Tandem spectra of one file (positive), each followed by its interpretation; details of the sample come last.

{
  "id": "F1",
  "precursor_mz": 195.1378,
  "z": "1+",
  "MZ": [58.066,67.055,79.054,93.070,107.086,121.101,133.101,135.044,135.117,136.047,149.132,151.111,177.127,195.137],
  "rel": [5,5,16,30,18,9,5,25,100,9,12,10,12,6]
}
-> The ion is C12H19O2+. It comes off at 161 s.
Peak assignments: 67.055 C5H7+ (C7H12O2 lost); 79.054 C6H7+ (C6H12O2 lost); 93.070 C7H9+ (C5H10O2 lost); 107.086 C8H11+ (C4H8O2 lost); 121.101 C9H13+ (C3H6O2 lost); 133.101 C10H13+ (C2H6O2 lost); 135.117 C10H15+ (C2H4O2 lost); 149.132 C11H17+ (CH2O2 lost); 151.111 C10H15O+ (C2H4O lost); 177.127 C12H17O+ (H2O lost); 195.137 C12H19O2+ (precursor)

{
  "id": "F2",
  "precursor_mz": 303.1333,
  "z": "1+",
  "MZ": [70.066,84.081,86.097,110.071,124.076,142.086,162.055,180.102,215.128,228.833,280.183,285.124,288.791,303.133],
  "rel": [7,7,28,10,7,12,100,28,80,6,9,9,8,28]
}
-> Ion formula probably C16H19N2O4+. It comes off at 162 s.
Peak assignments: 70.066 C4H8N+; 84.081 C5H10N+; 86.097 C5H12N+; 124.076 C7H10NO+ (C9H9NO3 lost); 142.086 C7H12NO2+ (C9H7NO2 lost); 162.055 C9H8NO2+ (C7H11NO2 lost); 180.102 C10H14NO2+ (C6H5NO2 lost); 285.124 C16H17N2O3+ (H2O lost); 303.133 C16H19N2O4+ (precursor)

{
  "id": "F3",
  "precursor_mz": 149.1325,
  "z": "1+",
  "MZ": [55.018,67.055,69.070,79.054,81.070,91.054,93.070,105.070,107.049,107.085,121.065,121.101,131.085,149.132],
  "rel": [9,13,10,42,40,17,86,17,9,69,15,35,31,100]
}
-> The ion is C11H17+. It comes off at 163 s.
Peak assignments: 67.055 C5H7+ (C6H10 lost); 69.070 C5H9+ (C6H8 lost); 79.054 C6H7+ (C5H10 lost); 81.070 C6H9+ (C5H8 lost); 91.054 C7H7+ (C4H10 lost); 93.070 C7H9+ (C4H8 lost); 105.070 C8H9+ (C3H8 lost); 107.085 C8H11+ (C3H6 lost); 121.101 C9H13+ (C2H4 lost); 149.132 C11H17+ (precursor)

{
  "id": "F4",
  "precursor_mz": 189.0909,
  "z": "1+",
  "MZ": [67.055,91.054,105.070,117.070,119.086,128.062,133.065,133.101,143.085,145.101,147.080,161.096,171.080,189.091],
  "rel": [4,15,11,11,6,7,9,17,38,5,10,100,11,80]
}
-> The ion is C12H13O2+. It comes off at 165 s.
Peak assignments: 67.055 C5H7+ (C7H6O2 lost); 91.054 C7H7+ (C5H6O2 lost); 105.070 C8H9+ (C4H4O2 lost); 117.070 C9H9+ (C3H4O2 lost); 119.086 C9H11+ (C3H2O2 lost); 133.065 C9H9O+ (C3H4O lost); 133.101 C10H13+ (C2O2 lost); 143.085 C11H11+ (CH2O2 lost); 145.101 C11H13+ (CO2 lost); 147.080 C10H11O+ (C2H2O lost); 161.096 C11H13O+ (CO lost); 171.080 C12H11O+ (H2O lost); 189.091 C12H13O2+ (precursor)

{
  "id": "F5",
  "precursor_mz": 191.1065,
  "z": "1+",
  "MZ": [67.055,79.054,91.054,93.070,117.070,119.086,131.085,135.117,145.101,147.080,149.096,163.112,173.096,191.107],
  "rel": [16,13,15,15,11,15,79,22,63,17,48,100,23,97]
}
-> The ion is C12H15O2+. It comes off at 161 s.
Peak assignments: 67.055 C5H7+ (C7H8O2 lost); 79.054 C6H7+ (C6H8O2 lost); 91.054 C7H7+ (C5H8O2 lost); 93.070 C7H9+ (C5H6O2 lost); 117.070 C9H9+ (C3H6O2 lost); 119.086 C9H11+ (C3H4O2 lost); 131.085 C10H11+ (C2H4O2 lost); 135.117 C10H15+ (C2O2 lost); 145.101 C11H13+ (CH2O2 lost); 147.080 C10H11O+ (C2H4O lost); 149.096 C10H13O+ (C2H2O lost); 163.112 C11H15O+ (CO lost); 173.096 C12H13O+ (H2O lost); 191.107 C12H15O2+ (precursor)

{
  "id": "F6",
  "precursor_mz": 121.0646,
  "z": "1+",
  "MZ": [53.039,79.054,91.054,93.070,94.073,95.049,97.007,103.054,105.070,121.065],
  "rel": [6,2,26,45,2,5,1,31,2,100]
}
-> The ion is C8H9O+. Class: Benzene and substituted derivatives. It comes off at 158 s.
Peak assignments: 53.039 C4H5+ (C4H4O lost); 79.054 C6H7+ (C2H2O lost); 91.054 C7H7+ (CH2O lost); 93.070 C7H9+ (CO lost); 95.049 C6H7O+ (C2H2 lost); 103.054 C8H7+ (H2O lost); 121.065 C8H9O+ (precursor)

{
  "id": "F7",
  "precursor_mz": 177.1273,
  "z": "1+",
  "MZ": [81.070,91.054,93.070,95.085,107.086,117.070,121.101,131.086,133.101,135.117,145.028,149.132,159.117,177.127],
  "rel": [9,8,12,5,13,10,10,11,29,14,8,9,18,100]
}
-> The ion is C12H17O+. It comes off at 162 s.
Peak assignments: 81.070 C6H9+ (C6H8O lost); 91.054 C7H7+ (C5H10O lost); 93.070 C7H9+ (C5H8O lost); 95.085 C7H11+ (C5H6O lost); 107.086 C8H11+ (C4H6O lost); 117.070 C9H9+ (C3H8O lost); 121.101 C9H13+ (C3H4O lost); 131.086 C10H11+ (C2H6O lost); 133.101 C10H13+ (C2H4O lost); 135.117 C10H15+ (C2H2O lost); 149.132 C11H17+ (CO lost); 159.117 C12H15+ (H2O lost); 177.127 C12H17O+ (precursor)

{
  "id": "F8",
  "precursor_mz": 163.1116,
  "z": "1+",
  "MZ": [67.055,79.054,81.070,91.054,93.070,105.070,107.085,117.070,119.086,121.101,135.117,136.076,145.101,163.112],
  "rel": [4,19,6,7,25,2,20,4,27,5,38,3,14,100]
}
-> The ion is C11H15O+. It comes off at 160 s.
Peak assignments: 67.055 C5H7+ (C6H8O lost); 79.054 C6H7+ (C5H8O lost); 81.070 C6H9+ (C5H6O lost); 91.054 C7H7+ (C4H8O lost); 93.070 C7H9+ (C4H6O lost); 105.070 C8H9+ (C3H6O lost); 107.085 C8H11+ (C3H4O lost); 117.070 C9H9+ (C2H6O lost); 119.086 C9H11+ (C2H4O lost); 121.101 C9H13+ (C2H2O lost); 135.117 C10H15+ (CO lost); 145.101 C11H13+ (H2O lost); 163.112 C11H15O+ (precursor)

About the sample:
Organism: Mus musculus
MS platform: Q Exactive
Strain: C57BL/6N
Treatment: vehicle (borate-buffered saline)
Setting: normal light:dark cycle
Method: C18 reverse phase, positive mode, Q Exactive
Social defeat: SD
Time: day 62
Latitude and longitude as deposited: 40.10 N, 107.25 W
Material: feces
Project: ONR Primary - Stool
